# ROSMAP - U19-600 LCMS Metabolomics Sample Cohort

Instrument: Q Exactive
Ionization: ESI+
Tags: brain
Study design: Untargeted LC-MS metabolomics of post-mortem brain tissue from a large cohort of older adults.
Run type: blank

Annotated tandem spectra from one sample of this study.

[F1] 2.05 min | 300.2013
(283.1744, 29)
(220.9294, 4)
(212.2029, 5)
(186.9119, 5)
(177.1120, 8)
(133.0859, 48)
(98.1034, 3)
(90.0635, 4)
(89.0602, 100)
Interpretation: [M+NH4]+ of C12H26O7: Hexaethylene glycol, OCCOCCOCCOCCOCCOCCO. Likely class: Organooxygen compounds. (p = 0.93).
Ranked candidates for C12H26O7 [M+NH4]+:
  Hexaethylene glycol, OCCOCCOCCOCCOCCOCCO (0.93)
  not listed (0.07)
Peak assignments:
  133.0859 = C6H13O3+ (piece *CCOCCOCCO)
  89.0602 = C4H9O2+ (piece *CCOCCO)

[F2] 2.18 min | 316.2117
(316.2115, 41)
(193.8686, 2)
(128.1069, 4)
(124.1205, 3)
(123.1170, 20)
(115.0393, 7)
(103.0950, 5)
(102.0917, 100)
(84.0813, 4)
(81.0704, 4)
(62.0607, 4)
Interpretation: Likely formula C16H29NO5 ([M+H]+, ion C16H30NO5+). Likely class: Fatty Acyls. (p = 0.90).
Ranked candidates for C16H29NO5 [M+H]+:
  COC(=O)CCC(=O)OCCN1C(C)(C)CC(O)CC1(C)C (0.11)
  CC1(C)CC(OC(=O)CCCC(=O)O)CC(C)(C)N1CCO (in silico) (0.03)
  COC(=O)CCC(=O)OC1CC(C)(C)N(CCO)C(C)(C)C1 (in silico) (0.03)
  not listed (0.83)
Peak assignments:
  316.2115 = precursor
  123.1170 = C9H15+ (loss of C7H15NO5)
  115.0393 = C5H7O3+
  102.0917 = C5H12NO+
  81.0704 = C6H9+
  62.0607 = C2H8NO+

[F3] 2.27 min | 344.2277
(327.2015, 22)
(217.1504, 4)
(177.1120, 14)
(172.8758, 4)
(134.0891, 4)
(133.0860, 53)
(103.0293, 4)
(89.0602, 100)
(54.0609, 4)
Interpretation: [M+NH4]+ of C14H30O8: heptaethylene glycol, OCCOCCOCCOCCOCCOCCOCCO. Likely class: Organooxygen compounds. (p = 0.95).
Ranked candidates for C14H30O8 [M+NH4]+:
  heptaethylene glycol, OCCOCCOCCOCCOCCOCCOCCO (0.95)
  not listed (0.05)
Peak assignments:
  327.2015 = C14H31O8+ (loss of NH3)
  177.1120 = C8H17O4+ (piece *CCOCCOCCOCCO)
  133.0860 = C6H13O3+ (piece *CCOCCOCCO)
  89.0602 = C4H9O2+ (piece *CCOCCO)

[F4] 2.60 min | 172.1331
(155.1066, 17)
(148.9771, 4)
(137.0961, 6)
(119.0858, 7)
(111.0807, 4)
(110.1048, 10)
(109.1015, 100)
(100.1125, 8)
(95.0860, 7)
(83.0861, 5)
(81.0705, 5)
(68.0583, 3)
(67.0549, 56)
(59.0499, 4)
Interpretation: Composition C9H18NO2+; not identified further. (p = 1.00).
Peak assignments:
  155.1066 = C9H15O2+ (loss of NH3)
  137.0961 = C9H13O+ (loss of H2O + NH3)
  119.0858 = C9H11+ (loss of 2 H2O + NH3)
  111.0807 = C7H11O+ (loss of C2H7NO)
  109.1015 = C8H13+ (loss of CH5NO2)
  95.0860 = C7H11+ (loss of C2H7NO2)
  83.0861 = C6H11+ (loss of C3H7NO2)
  81.0705 = C6H9+ (loss of C3H9NO2)
  67.0549 = C5H7+ (loss of C4H11NO2)

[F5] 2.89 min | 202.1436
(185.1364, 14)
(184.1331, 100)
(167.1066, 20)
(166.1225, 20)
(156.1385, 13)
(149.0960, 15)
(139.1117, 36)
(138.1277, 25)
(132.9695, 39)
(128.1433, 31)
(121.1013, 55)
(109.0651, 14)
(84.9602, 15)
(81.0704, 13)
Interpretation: Composition C10H20NO3+; not identified further. (p = 0.95).
Peak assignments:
  184.1331 = C10H18NO2+ (loss of H2O)
  167.1066 = C10H15O2+ (loss of H2O + NH3)
  166.1225 = C10H16NO+ (loss of 2 H2O)
  156.1385 = C9H18NO+ (loss of CH2O2)
  149.0960 = C10H13O+ (loss of 2 H2O + NH3)
  139.1117 = C9H15O+ (loss of CH5NO2)
  138.1277 = C9H16N+ (loss of CH2O2 + H2O)
  128.1433 = C8H18N+ (loss of C2H2O3)
  121.1013 = C9H13+ (loss of CH7NO3)
  109.0651 = C7H9O+ (loss of C3H11NO2)
  81.0704 = C6H9+ (loss of C4H11NO3)

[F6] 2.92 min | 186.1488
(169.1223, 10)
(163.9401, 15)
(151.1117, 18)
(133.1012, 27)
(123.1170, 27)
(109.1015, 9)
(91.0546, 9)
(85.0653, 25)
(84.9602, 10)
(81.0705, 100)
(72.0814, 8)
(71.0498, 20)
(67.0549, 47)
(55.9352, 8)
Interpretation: Composition C10H20NO2+; not identified further. (p = 1.00).
Peak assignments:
  169.1223 = C10H17O2+ (loss of NH3)
  151.1117 = C10H15O+ (loss of H2O + NH3)
  133.1012 = C10H13+ (loss of 2 H2O + NH3)
  123.1170 = C9H15+ (loss of CH5NO2)
  109.1015 = C8H13+ (loss of C2H7NO2)
  91.0546 = C7H7+ (loss of C3H13NO2)
  85.0653 = C5H9O+ (loss of C5H11NO)
  81.0705 = C6H9+ (loss of C4H11NO2)
  71.0498 = C4H7O+ (loss of C6H13NO)
  67.0549 = C5H7+ (loss of C5H13NO2)

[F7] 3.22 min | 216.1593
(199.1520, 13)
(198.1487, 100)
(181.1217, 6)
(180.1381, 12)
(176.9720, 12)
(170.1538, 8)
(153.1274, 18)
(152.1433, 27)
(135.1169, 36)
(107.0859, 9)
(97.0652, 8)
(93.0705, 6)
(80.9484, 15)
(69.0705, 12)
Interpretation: Likely formula C11H21NO3 ([M+H]+, ion C11H22NO3+). (p = 0.88).
Ranked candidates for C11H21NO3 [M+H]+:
  11-amino-11-oxoundecanoic acid, NC(=O)CCCCCCCCCC(=O)O (in silico) (0.17)
  not listed (0.83)
Peak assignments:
  198.1487 = C11H20NO2+ (loss of H2O)
  180.1381 = C11H18NO+ (loss of 2 H2O)
  170.1538 = C10H20NO+ (loss of CH2O2)
  153.1274 = C10H17O+ (loss of CH5NO2)
  152.1433 = C10H18N+ (loss of CH2O2 + H2O)
  135.1169 = C10H15+ (loss of CH7NO3)
  107.0859 = C8H11+ (loss of C3H11NO3)
  97.0652 = C6H9O+ (loss of C5H13NO2)
  93.0705 = C7H9+ (loss of C4H13NO3)
  69.0705 = C5H9+ (loss of C6H13NO3)

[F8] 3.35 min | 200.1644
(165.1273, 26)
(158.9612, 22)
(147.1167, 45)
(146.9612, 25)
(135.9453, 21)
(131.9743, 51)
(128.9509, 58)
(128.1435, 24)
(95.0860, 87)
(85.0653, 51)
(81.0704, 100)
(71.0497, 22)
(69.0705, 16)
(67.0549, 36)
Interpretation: Composition C11H22NO2+; not identified further. (p = 0.96).
Peak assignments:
  165.1273 = C11H17O+ (loss of H2O + NH3)
  147.1167 = C11H15+ (loss of 2 H2O + NH3)
  95.0860 = C7H11+ (loss of C4H11NO2)
  85.0653 = C5H9O+ (loss of C6H13NO)
  81.0704 = C6H9+ (loss of C5H13NO2)
  71.0497 = C4H7O+ (loss of C7H15NO)
  69.0705 = C5H9+ (loss of C6H13NO2)
  67.0549 = C5H7+ (loss of C6H15NO2)

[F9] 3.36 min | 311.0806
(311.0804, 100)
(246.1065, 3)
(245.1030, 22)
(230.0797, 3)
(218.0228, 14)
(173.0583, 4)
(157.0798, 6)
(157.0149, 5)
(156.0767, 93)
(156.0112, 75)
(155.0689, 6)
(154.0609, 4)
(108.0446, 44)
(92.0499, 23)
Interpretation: Putatively Sulfadimethoxine (C12H14N4O4S, [M+H]+): c1(S(=O)(=O)Nc2cc(OC)nc(OC)n2)ccc(N)cc1 The isomer Sulfadoxine (COc1ncnc(NS(=O)(=O)c2ccc(N)cc2)c1OC) fits about as well. Belongs to Benzene and substituted derivatives.
Peak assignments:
  311.0804 = precursor
  245.1030 = C12H13N4O2+ (loss of H2O2S)
  218.0228 = C6H8N3O4S+ (loss of C6H7N)
  156.0767 = C6H10N3O2+ (loss of C6H5NO2S)
  156.0112 = C6H6NO2S+ (loss of C6H9N3O2)
  154.0609 = C6H8N3O2+ (loss of C6H7NO2S)
  108.0446 = C6H6NO+
  92.0499 = C6H6N+

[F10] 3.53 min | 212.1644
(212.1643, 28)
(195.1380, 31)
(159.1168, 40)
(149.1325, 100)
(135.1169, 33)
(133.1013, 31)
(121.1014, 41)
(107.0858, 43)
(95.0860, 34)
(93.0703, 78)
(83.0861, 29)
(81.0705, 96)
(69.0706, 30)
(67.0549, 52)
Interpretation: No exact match. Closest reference: Dodecanedioic acid, O=C(O)CCCCCCCCCCC(=O)O ([M+H-H2O]+ 213.1485), shifted by -0.9840 (+HN -O). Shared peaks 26, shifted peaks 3. Ion formula C12H22NO2+. Likely change: O replaced by NH (such as acid to amide). The scaffold is a hypothesis.
Peak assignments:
  212.1643 = precursor
  159.1168 = C12H15+ (loss of 2 H2O + NH3)
  149.1325 = C11H17+ (loss of CH5NO2)
  135.1169 = C10H15+ (loss of C2H7NO2)
  133.1013 = C10H13+ (loss of C2H9NO2)
  121.1014 = C9H13+ (loss of C3H9NO2)
  107.0858 = C8H11+ (loss of C4H11NO2)
  95.0860 = C7H11+ (loss of C5H11NO2)
  93.0703 = C7H9+ (loss of C5H13NO2)
  83.0861 = C6H11+ (loss of C6H11NO2)
  81.0705 = C6H9+ (loss of C6H13NO2)
  69.0706 = C5H9+ (loss of C7H13NO2)
  67.0549 = C5H7+ (loss of C7H15NO2)

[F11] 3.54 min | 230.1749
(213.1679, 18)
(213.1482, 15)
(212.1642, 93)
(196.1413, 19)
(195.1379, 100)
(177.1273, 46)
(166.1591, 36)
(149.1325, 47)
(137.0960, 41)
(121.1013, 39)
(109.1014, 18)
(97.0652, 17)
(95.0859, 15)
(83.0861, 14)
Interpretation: Composition C12H24NO3+; not identified further. (p = 1.00).
Peak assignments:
  213.1482 = C12H21O3+ (loss of NH3)
  212.1642 = C12H22NO2+ (loss of H2O)
  195.1379 = C12H19O2+ (loss of H2O + NH3)
  177.1273 = C12H17O+ (loss of 2 H2O + NH3)
  166.1591 = C11H20N+ (loss of CH2O2 + H2O)
  149.1325 = C11H17+ (loss of CH7NO3)
  137.0960 = C9H13O+ (loss of C3H11NO2)
  121.1013 = C9H13+ (loss of C3H11NO3)
  109.1014 = C8H13+ (loss of C4H11NO3)
  97.0652 = C6H9O+ (loss of C6H15NO2)
  95.0859 = C7H11+ (loss of C5H13NO3)
  83.0861 = C6H11+ (loss of C6H13NO3)

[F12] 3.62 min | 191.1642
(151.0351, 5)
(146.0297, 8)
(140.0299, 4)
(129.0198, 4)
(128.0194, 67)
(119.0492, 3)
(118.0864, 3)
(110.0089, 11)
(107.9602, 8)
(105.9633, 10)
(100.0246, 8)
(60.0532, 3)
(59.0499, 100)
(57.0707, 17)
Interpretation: Likely formula C10H22O3 ([M+H]+, ion C10H23O3+). Likely class: Organooxygen compounds. (p = 0.91).
Ranked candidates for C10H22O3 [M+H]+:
  1-(1-butoxypropan-2-yloxy)propan-2-ol, CCCCOCC(C)OCC(C)O (0.27)
  2-(2-butoxypropoxy)propan-1-ol, CCCCOC(C)COC(C)CO (0.05)
  3-(3-butoxypropoxy)propan-1-ol, CCCCOCCCOCCCO (in silico) (0.03)
  1-(2-butoxypropoxy)propan-2-ol, CCCCOC(C)COCC(C)O (0.03)
  not listed (0.62)
Peak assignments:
  59.0499 = C3H7O+ (loss of C7H16O2)
  57.0707 = C4H9+ (loss of C6H14O3)

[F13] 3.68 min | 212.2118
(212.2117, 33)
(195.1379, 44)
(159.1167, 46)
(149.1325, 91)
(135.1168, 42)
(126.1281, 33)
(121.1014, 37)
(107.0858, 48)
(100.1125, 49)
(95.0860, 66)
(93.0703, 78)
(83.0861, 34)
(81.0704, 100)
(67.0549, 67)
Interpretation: Composition C12H26N3+; not identified further. This ion alone may not settle the call. (p = 0.92).
Peak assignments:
  212.2117 = precursor
  126.1281 = C8H16N+ (loss of C4H10N2)
  107.0858 = C8H11+ (loss of C4H15N3)
  100.1125 = C6H14N+ (loss of C6H12N2)
  95.0860 = C7H11+ (loss of C5H15N3)
  93.0703 = C7H9+ (loss of C5H17N3)
  83.0861 = C6H11+ (loss of C6H15N3)
  81.0704 = C6H9+ (loss of C6H17N3)
  67.0549 = C5H7+ (loss of C7H19N3)

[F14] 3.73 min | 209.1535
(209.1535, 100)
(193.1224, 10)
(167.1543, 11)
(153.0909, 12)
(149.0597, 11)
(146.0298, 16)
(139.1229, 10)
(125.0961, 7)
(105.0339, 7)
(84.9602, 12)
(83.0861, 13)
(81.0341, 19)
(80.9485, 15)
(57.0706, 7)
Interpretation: Composition C13H21O2+; not identified further. (p = 0.99).
Ranked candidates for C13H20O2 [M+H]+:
  CC(=O)C=CC12OC1(C)CCCC2(C)C (0.46)
  Nectriatone C, CC(=O)C=CC1(C)C(C)CCC(=O)C1C (0.03)
  not listed (0.51)
Peak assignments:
  209.1535 = precursor
  193.1224 = C12H17O2+ (loss of CH4)
  153.0909 = C9H13O2+ (loss of C4H8)
  125.0961 = C8H13O+ (loss of C5H8O)
  105.0339 = C7H5O+ (loss of C6H16O)
  83.0861 = C6H11+ (loss of C7H10O2)
  81.0341 = C5H5O+ (loss of C8H16O)
  57.0706 = C4H9+ (loss of C9H12O2)

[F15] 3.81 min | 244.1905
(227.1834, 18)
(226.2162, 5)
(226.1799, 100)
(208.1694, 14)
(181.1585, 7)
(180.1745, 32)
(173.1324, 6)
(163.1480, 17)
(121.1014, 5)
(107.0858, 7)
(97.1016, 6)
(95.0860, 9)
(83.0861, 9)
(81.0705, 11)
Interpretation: Likely formula C13H25NO3 ([M+H]+, ion C13H26NO3+). Likely class: Fatty Acyls. (p = 0.98).
Ranked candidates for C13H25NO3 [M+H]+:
  13-amino-13-oxotridecanoic acid, NC(=O)CCCCCCCCCCCC(=O)O (in silico) (0.21)
  not listed (0.79)
Peak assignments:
  226.1799 = C13H24NO2+ (loss of H2O)
  208.1694 = C13H22NO+ (loss of 2 H2O)
  181.1585 = C12H21O+ (loss of CH5NO2)
  180.1745 = C12H22N+ (loss of CH2O2 + H2O)
  173.1324 = C13H17+ (loss of H9NO3)
  163.1480 = C12H19+ (loss of CH7NO3)
  121.1014 = C9H13+ (loss of C4H13NO3)
  107.0858 = C8H11+ (loss of C5H15NO3)
  97.1016 = C7H13+ (loss of C6H13NO3)
  95.0860 = C7H11+ (loss of C6H15NO3)
  83.0861 = C6H11+ (loss of C7H15NO3)
  81.0705 = C6H9+ (loss of C7H17NO3)

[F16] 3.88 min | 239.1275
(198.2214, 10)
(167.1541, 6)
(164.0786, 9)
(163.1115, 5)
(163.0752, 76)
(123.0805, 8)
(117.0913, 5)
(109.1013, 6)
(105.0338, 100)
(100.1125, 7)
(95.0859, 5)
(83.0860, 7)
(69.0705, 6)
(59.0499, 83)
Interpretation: Likely formula C13H18O4 ([M+H]+, ion C13H19O4+). Likely class: Benzene and substituted derivatives. (p = 0.96).
Peak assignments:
  163.1115 = C11H15O+ (loss of C2H4O3)
  163.0752 = C10H11O2+ (loss of C3H8O2)
  123.0805 = C8H11O+ (loss of C5H8O3)
  117.0913 = C6H13O2+ (loss of C7H6O2)
  109.1013 = C8H13+ (loss of C5H6O4)
  105.0338 = C7H5O+ (loss of C6H14O3)
  95.0859 = C7H11+ (loss of C6H8O4)
  83.0860 = C6H11+ (loss of C7H8O4)
  69.0705 = C5H9+ (loss of C8H10O4)
  59.0499 = C3H7O+ (loss of C10H12O3)

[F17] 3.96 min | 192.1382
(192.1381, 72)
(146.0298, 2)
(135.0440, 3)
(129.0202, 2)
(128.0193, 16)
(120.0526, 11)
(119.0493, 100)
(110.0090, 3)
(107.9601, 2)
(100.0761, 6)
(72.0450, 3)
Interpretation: Composition C12H18NO+; not identified further. Likely class: Benzene and substituted derivatives. (p = 1.00).
Peak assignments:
  192.1381 = precursor
  119.0493 = C8H7O+ (loss of C4H11N)
  100.0761 = C5H10NO+ (loss of C7H8)

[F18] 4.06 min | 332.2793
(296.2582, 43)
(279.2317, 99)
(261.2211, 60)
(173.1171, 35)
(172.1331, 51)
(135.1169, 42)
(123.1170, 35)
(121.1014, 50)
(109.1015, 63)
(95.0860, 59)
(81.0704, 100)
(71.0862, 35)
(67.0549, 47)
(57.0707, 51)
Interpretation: Composition C18H38NO4+; not identified further. (p = 1.00).
Peak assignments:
  296.2582 = C18H34NO2+ (loss of 2 H2O)
  279.2317 = C18H31O2+ (loss of 2 H2O + NH3)
  261.2211 = C18H29O+ (loss of H9NO3)
  173.1171 = C9H17O3+ (loss of C9H21NO)
  172.1331 = C9H18NO2+ (loss of C9H20O2)
  135.1169 = C10H15+ (loss of C8H23NO4)
  123.1170 = C9H15+
  121.1014 = C9H13+
  109.1015 = C8H13+
  95.0860 = C7H11+
  81.0704 = C6H9+
  71.0862 = C5H11+
  67.0549 = C5H7+
  57.0707 = C4H9+

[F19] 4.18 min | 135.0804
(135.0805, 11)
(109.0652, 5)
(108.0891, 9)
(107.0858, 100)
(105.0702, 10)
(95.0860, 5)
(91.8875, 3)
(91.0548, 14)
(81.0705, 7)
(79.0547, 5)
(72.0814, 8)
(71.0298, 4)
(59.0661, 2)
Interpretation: Composition C9H11O+; not identified further. Likely class: Benzene and substituted derivatives. (p = 1.00).
Peak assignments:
  135.0805 = precursor
  109.0652 = C7H9O+ (loss of C2H2)
  107.0858 = C8H11+ (loss of CO)
  105.0702 = C8H9+ (loss of CH2O)
  91.0548 = C7H7+ (loss of C2H4O)
  81.0705 = C6H9+ (loss of C3H2O)
  79.0547 = C6H7+ (loss of C3H4O)

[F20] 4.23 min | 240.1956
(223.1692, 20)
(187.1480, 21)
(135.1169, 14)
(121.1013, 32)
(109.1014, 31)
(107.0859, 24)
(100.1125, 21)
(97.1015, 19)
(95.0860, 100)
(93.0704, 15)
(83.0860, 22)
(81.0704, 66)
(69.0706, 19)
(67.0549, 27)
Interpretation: Composition C14H26NO2+; not identified further. (p = 0.99).
Peak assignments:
  223.1692 = C14H23O2+ (loss of NH3)
  187.1480 = C14H19+ (loss of 2 H2O + NH3)
  135.1169 = C10H15+ (loss of C4H11NO2)
  121.1013 = C9H13+ (loss of C5H13NO2)
  109.1014 = C8H13+ (loss of C6H13NO2)
  107.0859 = C8H11+ (loss of C6H15NO2)
  97.1015 = C7H13+ (loss of C7H13NO2)
  95.0860 = C7H11+ (loss of C7H15NO2)
  93.0704 = C7H9+ (loss of C7H17NO2)
  83.0860 = C6H11+ (loss of C8H15NO2)
  81.0704 = C6H9+ (loss of C8H17NO2)
  69.0706 = C5H9+ (loss of C9H17NO2)
  67.0549 = C5H7+ (loss of C9H19NO2)

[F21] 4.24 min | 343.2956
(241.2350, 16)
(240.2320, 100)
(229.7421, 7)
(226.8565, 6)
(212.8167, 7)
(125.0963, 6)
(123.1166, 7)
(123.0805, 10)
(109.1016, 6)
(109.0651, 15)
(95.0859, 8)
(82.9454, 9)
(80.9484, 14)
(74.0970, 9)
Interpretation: Composition C19H39N2O3+; not identified further. Likely class: Carboxylic acids and derivatives. (p = 0.99).
Peak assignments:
  240.2320 = C15H30NO+ (loss of C4H9NO2)
  125.0963 = C8H13O+
  123.1166 = C9H15+
  123.0805 = C8H11O+
  109.1016 = C8H13+
  109.0651 = C7H9O+
  95.0859 = C7H11+
  74.0970 = C4H12N+

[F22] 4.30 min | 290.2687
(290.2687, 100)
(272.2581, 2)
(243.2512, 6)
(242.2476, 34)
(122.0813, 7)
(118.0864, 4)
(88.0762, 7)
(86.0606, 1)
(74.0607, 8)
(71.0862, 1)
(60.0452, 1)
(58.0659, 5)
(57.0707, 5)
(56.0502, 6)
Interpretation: Composition C16H36NO3+; not identified further. Likely class: Organonitrogen compounds. (p = 0.99).
Peak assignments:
  290.2687 = precursor
  272.2581 = C16H34NO2+ (loss of H2O)
  242.2476 = C15H32NO+ (loss of CH4O2)
  122.0813 = C4H12NO3+ (loss of C12H24)
  118.0864 = C5H12NO2+ (loss of C11H24O)
  88.0762 = C4H10NO+
  74.0607 = C3H8NO+
  71.0862 = C5H11+
  58.0659 = C3H8N+
  57.0707 = C4H9+
  56.0502 = C3H6N+

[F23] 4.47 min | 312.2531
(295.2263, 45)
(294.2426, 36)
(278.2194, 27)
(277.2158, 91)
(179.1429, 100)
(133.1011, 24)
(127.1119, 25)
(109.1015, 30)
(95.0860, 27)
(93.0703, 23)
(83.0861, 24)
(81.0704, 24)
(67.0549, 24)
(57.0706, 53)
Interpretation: Composition C18H34NO3+; not identified further. (p = 1.00).
Peak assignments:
  295.2263 = C18H31O3+ (loss of NH3)
  294.2426 = C18H32NO2+ (loss of H2O)
  277.2158 = C18H29O2+ (loss of H2O + NH3)
  179.1429 = C12H19O+ (loss of C6H15NO2)
  133.1011 = C10H13+ (loss of C8H21NO3)
  127.1119 = C8H15O+ (loss of C10H19NO2)
  109.1015 = C8H13+
  95.0860 = C7H11+
  93.0703 = C7H9+
  83.0861 = C6H11+
  81.0704 = C6H9+
  67.0549 = C5H7+
  57.0706 = C4H9+

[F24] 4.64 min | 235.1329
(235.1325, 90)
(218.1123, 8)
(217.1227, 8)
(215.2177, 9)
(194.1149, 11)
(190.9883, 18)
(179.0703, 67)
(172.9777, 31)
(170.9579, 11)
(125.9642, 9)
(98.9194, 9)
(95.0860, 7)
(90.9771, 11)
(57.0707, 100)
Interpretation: Likely formula C14H18O3 ([M+H]+, ion C14H19O3+). (p = 0.92).
Ranked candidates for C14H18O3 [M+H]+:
  7-tert-butyl-5,8-dihydroxy-3,4-dihydro-2H-naphthalen-1-one, CC(C)(C)c1cc(O)c2c(c1O)C(=O)CCC2 (0.09)
  1-(3-acetyl-5-tert-butyl-2-hydroxyphenyl)ethanone, CC(=O)c1cc(C(C)(C)C)cc(C(C)=O)c1O (0.04)
  CC(C)(C)c1cc(C(=O)O)c(O)c2c1CCC2 (0.04)
  not listed (0.83)
Peak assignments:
  235.1325 = precursor
  217.1227 = C14H17O2+ (loss of H2O)
  179.0703 = C10H11O3+ (loss of C4H8)
  95.0860 = C7H11+ (loss of C7H8O3)
  57.0707 = C4H9+ (loss of C10H10O3)

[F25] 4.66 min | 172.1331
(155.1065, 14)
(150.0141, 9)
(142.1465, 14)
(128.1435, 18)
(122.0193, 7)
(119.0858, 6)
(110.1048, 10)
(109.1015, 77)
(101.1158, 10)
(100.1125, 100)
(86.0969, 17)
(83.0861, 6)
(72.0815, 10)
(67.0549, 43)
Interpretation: Composition C9H18NO2+; not identified further. (p = 1.00).
Peak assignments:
  155.1065 = C9H15O2+ (loss of NH3)
  119.0858 = C9H11+ (loss of 2 H2O + NH3)
  109.1015 = C8H13+ (loss of CH5NO2)
  83.0861 = C6H11+ (loss of C3H7NO2)
  67.0549 = C5H7+ (loss of C4H11NO2)

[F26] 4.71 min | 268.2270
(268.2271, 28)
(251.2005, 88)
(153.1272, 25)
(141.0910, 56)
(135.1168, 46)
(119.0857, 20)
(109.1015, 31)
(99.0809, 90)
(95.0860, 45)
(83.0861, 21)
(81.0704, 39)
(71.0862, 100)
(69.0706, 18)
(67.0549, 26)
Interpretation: Composition C16H30NO2+; not identified further. (p = 0.96).
Peak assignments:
  268.2271 = precursor
  251.2005 = C16H27O2+ (loss of NH3)
  153.1272 = C10H17O+ (loss of C6H13NO)
  141.0910 = C8H13O2+ (loss of C8H17N)
  135.1168 = C10H15+ (loss of C6H15NO2)
  119.0857 = C9H11+ (loss of C7H19NO2)
  109.1015 = C8H13+ (loss of C8H17NO2)
  99.0809 = C6H11O+ (loss of C10H19NO)
  95.0860 = C7H11+ (loss of C9H19NO2)
  83.0861 = C6H11+ (loss of C10H19NO2)
  81.0704 = C6H9+ (loss of C10H21NO2)
  71.0862 = C5H11+ (loss of C11H19NO2)
  69.0706 = C5H9+ (loss of C11H21NO2)
  67.0549 = C5H7+

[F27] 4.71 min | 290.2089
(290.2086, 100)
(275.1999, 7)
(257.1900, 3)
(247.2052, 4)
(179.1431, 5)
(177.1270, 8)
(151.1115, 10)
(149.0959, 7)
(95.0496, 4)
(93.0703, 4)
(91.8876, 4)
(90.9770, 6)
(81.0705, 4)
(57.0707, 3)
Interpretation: Composition C16H29NNaO2+; not identified further. This ion alone may not settle the call. (p = 0.94).
Peak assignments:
  290.2086 = precursor
  179.1431 = C12H19O+ (loss of C4H10NNaO)
  177.1270 = C12H17O+ (loss of C4H12NNaO)
  151.1115 = C10H15O+ (loss of C6H14NNaO)
  149.0959 = C10H13O+ (loss of C6H16NNaO)
  95.0496 = C6H7O+ (loss of C10H22NNaO)
  93.0703 = C7H9+ (loss of C9H20NNaO2)
  81.0705 = C6H9+
  57.0707 = C4H9+

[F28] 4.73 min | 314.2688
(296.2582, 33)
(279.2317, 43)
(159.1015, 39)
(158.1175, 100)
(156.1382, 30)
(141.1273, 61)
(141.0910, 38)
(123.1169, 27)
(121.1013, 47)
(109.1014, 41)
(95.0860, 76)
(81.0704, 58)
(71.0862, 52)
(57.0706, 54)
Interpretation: Composition C18H36NO3+; not identified further. (p = 1.00).
Peak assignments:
  296.2582 = C18H34NO2+ (loss of H2O)
  279.2317 = C18H31O2+ (loss of H2O + NH3)
  159.1015 = C8H15O3+ (loss of C10H21N)
  158.1175 = C8H16NO2+ (loss of C10H20O)
  156.1382 = C9H18NO+ (loss of C9H18O2)
  141.1273 = C9H17O+ (loss of C9H19NO2)
  141.0910 = C8H13O2+ (loss of C10H23NO)
  123.1169 = C9H15+ (loss of C9H21NO3)
  121.1013 = C9H13+ (loss of C9H23NO3)
  109.1014 = C8H13+
  95.0860 = C7H11+
  81.0704 = C6H9+
  71.0862 = C5H11+
  57.0706 = C4H9+

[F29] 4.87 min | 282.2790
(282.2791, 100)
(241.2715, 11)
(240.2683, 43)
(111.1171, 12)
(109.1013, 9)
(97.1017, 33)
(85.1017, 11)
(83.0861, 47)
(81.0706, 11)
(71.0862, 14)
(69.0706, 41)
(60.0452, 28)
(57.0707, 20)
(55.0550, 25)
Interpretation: Composition C18H36NO+; not identified further. (p = 1.00).
Peak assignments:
  282.2791 = precursor
  240.2683 = C16H34N+ (loss of C2H2O)
  111.1171 = C8H15+ (loss of C10H21NO)
  109.1013 = C8H13+ (loss of C10H23NO)
  97.1017 = C7H13+ (loss of C11H23NO)
  85.1017 = C6H13+ (loss of C12H23NO)
  83.0861 = C6H11+ (loss of C12H25NO)
  81.0706 = C6H9+
  71.0862 = C5H11+
  69.0706 = C5H9+
  60.0452 = C2H6NO+
  57.0707 = C4H9+
  55.0550 = C4H7+

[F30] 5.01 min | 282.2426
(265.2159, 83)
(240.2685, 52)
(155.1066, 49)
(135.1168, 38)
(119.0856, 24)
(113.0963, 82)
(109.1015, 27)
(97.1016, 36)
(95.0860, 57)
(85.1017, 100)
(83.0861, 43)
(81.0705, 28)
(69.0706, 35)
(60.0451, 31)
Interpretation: Composition C17H32NO2+; not identified further. (p = 0.97).
Peak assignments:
  265.2159 = C17H29O2+ (loss of NH3)
  155.1066 = C9H15O2+ (loss of C8H17N)
  135.1168 = C10H15+ (loss of C7H17NO2)
  119.0856 = C9H11+ (loss of C8H21NO2)
  113.0963 = C7H13O+ (loss of C10H19NO)
  109.1015 = C8H13+ (loss of C9H19NO2)
  97.1016 = C7H13+ (loss of C10H19NO2)
  95.0860 = C7H11+ (loss of C10H21NO2)
  85.1017 = C6H13+ (loss of C11H19NO2)
  83.0861 = C6H11+ (loss of C11H21NO2)
  81.0705 = C6H9+
  69.0706 = C5H9+
  60.0451 = C2H6NO+
